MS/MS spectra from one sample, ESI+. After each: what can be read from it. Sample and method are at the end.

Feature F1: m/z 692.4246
- m/z 99.075 intensidad 199
- m/z 130.079 intensidad 182
- m/z 140.067 intensidad 189
- m/z 150.062 intensidad 237
- m/z 151.141 intensidad 278
- m/z 151.966 intensidad 247
- m/z 166.058 intensidad 206
- m/z 184.072 intensidad 652
- m/z 185.076 intensidad 330
- m/z 187.016 intensidad 209
- m/z 193.083 intensidad 213
- m/z 194.085 intensidad 233
- m/z 233.112 intensidad 271
- m/z 233.183 intensidad 203
- m/z 252.216 intensidad 223
- m/z 281.131 intensidad 199
- m/z 348.302 intensidad 244
- m/z 352.183 intensidad 216
- m/z 412.665 intensidad 192
- m/z 453.409 intensidad 189 = C32H53O+
- m/z 461.266 intensidad 223 = C23H42O7P+
- m/z 551.503 intensidad 374
- m/z 554.706 intensidad 196
- m/z 582.453 intensidad 189 = C37H60NO4+
- m/z 608.781 intensidad 251
- m/z 616.487 intensidad 227
- m/z 634.429 intensidad 213
- m/z 692.420 intensidad 999 = precursor
What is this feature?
phosphatidylcholine; PC 30:7; C38H62NO8P; [M+H]+. Elutes at 9.3 min.

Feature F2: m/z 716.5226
- m/z 95.081 intensidad 109
- m/z 97.092 intensidad 98
- m/z 121.029 intensidad 95 = C7H5O2+
- m/z 123.113 intensidad 85
- m/z 130.063 intensidad 103
- m/z 165.163 intensidad 92 = C12H21+
- m/z 184.071 intensidad 362
- m/z 185.074 intensidad 137
- m/z 216.095 intensidad 88
- m/z 222.193 intensidad 89
- m/z 263.231 intensidad 151
- m/z 275.882 intensidad 86
- m/z 286.146 intensidad 86
- m/z 307.277 intensidad 112
- m/z 313.268 intensidad 98
- m/z 319.261 intensidad 79 = C21H35O2+
- m/z 390.980 intensidad 103
- m/z 406.116 intensidad 85
- m/z 543.243 intensidad 79
- m/z 546.349 intensidad 88 = C28H53NO7P+
- m/z 575.505 intensidad 999 = C37H67O4+
- m/z 576.028 intensidad 86
- m/z 576.506 intensidad 418
- m/z 577.518 intensidad 495 = C37H69O4+
- m/z 578.529 intensidad 86
- m/z 579.510 intensidad 116 = C33H72O5P+
- m/z 643.025 intensidad 81
- m/z 644.296 intensidad 86
Which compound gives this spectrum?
The ion is C39H75NO8P+. (p = 0.99). Elutes at 7.5 min.

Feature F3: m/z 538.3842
- m/z 85.114 intensidad 160
- m/z 89.052 intensidad 121
- m/z 95.086 intensidad 164 = C7H11+
- m/z 97.094 intensidad 149
- m/z 101.068 intensidad 115
- m/z 109.102 intensidad 226 = C8H13+
- m/z 117.084 intensidad 117
- m/z 120.080 intensidad 128 = C8H10N+
- m/z 121.064 intensidad 228 = C8H9O+
- m/z 124.079 intensidad 119
- m/z 140.063 intensidad 124
- m/z 179.071 intensidad 117 = C10H11O3+
- m/z 190.131 intensidad 164
- m/z 200.144 intensidad 138 = C14H18N+
- m/z 207.098 intensidad 134
- m/z 221.227 intensidad 136 = C16H29+
- m/z 239.124 intensidad 138
- m/z 265.268 intensidad 115
- m/z 281.270 intensidad 115
- m/z 295.174 intensidad 145
- m/z 335.214 intensidad 136
- m/z 345.085 intensidad 124
- m/z 364.203 intensidad 115
- m/z 397.364 intensidad 999 = C25H49O3+
- m/z 398.369 intensidad 462
- m/z 399.365 intensidad 113
- m/z 461.256 intensidad 115
- m/z 535.319 intensidad 158
Annotation?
LPE 22:0, C27H56NO7P, [M+H]+; lysophosphatidylethanolamine by its class-specific fragments. The spectrum gives chain length, not branching or attachment site. Elutes at 8.7 min.

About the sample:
Source given for the study: Homo sapiens
Instrument: maXis
Preparation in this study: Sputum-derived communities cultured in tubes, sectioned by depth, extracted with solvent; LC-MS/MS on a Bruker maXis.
Treatment: untreated
Material: sputum culture section
Dataset: 3D WinCF Tubes
